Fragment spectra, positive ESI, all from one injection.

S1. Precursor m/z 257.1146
Tall, 40-100% at m/z 108.0439 [C6H6NO+] 125.0708 [C6H9N2O+] 240.0869 [C11H14NO5+ (NH3 lost)] 257.1133 [C11H17N2O5+ (precursor)].
Medium, 10-40% at m/z 82.0651 [C5H8N+] 149.0229 [C8H5O3+] 180.0652 [C9H10NO3+ (C2H7NO2 lost)].
Short, 0-10% at m/z 97.0292 109.0516 126.0792 152.0709 [C8H10NO2+] 154.0874 194.0809 [C10H12NO3+ (CH5NO2 lost)] 222.0781.
Result: Composition C11H17N2O5+; not identified further. Eluted at 9.3 min.
Candidates for C11H16N2O5 [M+H]+, with the chance of each: 1-(beta-Ribofuranosyl)-1,4-dihydronicotinamide, NC(=O)C1=CN(C2OC(CO)C(O)C2O)C=CC1, p=0.47; NC(=O)C1(C2OC(CO)C(O)C2O)C=CC=NC1, p=0.05; O=C(NC1OC(CO)C(O)C1O)C1C=CC=NC1, p=0.04; NC(=O)C1=CN(C2(O)COC(CO)C2O)C=CC1, p=0.03; something else, p=0.41

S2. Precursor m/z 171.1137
Tall, 40-100% at m/z 125.1072 [C7H13N2+ (CH2O2 lost)].
Medium, 10-40% at m/z 96.0677 108.0804 [C7H10N+ (CH5NO2 lost)] 125.0705 [C6H9N2O+ (C2H6O lost)] 171.1125 [C8H15N2O2+ (precursor)].
Short, 0-10% at m/z 58.0657 69.0694 95.0610 97.0752 [C5H9N2+ (C3H6O2 lost)] 154.0872.
Result: Likely formula C8H14N2O2 ([M+H]+, ion C8H15N2O2+). Class: Carboxylic acids and derivatives. Eluted at 9.4 min.

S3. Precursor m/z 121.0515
Tall, 40-100% at m/z 67.0289 [C3H3N2+ (C2H2N2 lost)].
Medium, 10-40% at m/z 40.0179 [C2H2N+ (C3H3N3 lost)] 52.0180 [C3H2N+ (C2H3N3 lost)] 94.0398 [C4H4N3+ (HCN lost)].
Short, 0-10% at m/z 43.0287 77.0131.
Result: Purine, C5H4N4, [M+H]+, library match (level 2). SMILES c1ncc2nc[nH]c2n1. Belongs to Organoheterocyclic compounds > Imidazopyrimidines. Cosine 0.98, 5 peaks. Eluted at 9.3 min.

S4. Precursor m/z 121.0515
Tall, 40-100% at m/z 94.0399 [C4H4N3+ (HCN lost)] 121.0509 [C5H5N4+ (precursor)].
Medium, 10-40% at m/z 67.0288 [C3H3N2+ (C2H2N2 lost)].
Short, 0-10% at m/z 43.0286 52.0181 [C3H2N+ (C2H3N3 lost)].
Result: Neutral formula C5H4N4 ([M+H]+); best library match Purine, SMILES c1ncc2nc[nH]c2n1. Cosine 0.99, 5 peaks. Eluted at 9.3 min.

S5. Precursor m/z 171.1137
Tall, 40-100% at m/z 171.1128 [C8H15N2O2+ (precursor)].
Medium, 10-40% at m/z 125.1074 [C7H13N2+ (CH2O2 lost)].
Short, 0-10% at m/z 69.0692 96.0681 97.0665 114.0907 [C6H12NO+ (C2H3NO lost)] 124.0734 125.0705 [C6H9N2O+ (C2H6O lost)] 126.0922 142.0859 [C7H12NO2+ (CH3N lost)] 143.1169 [C7H15N2O+ (CO lost)] 152.9525 153.1016 [C8H13N2O+ (H2O lost)] 154.0846.
Result: Composition C8H15N2O2+; not identified further. Class: Carboxylic acids and derivatives. Eluted at 9.4 min.
Candidates for C8H14N2O2 [M+H]+, with the chance of each: O=C(O)C1CC2CCCNC2N1, p=0.08; O=C(O)C1CN2CCCC2CN1, p=0.03; something else, p=0.89

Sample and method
Species: Mus musculus
Acquired on: Agilent 6545 series quadrupole
Run details: strain: C57BL/6; mouse group: C; time: day 9; material: feces
Data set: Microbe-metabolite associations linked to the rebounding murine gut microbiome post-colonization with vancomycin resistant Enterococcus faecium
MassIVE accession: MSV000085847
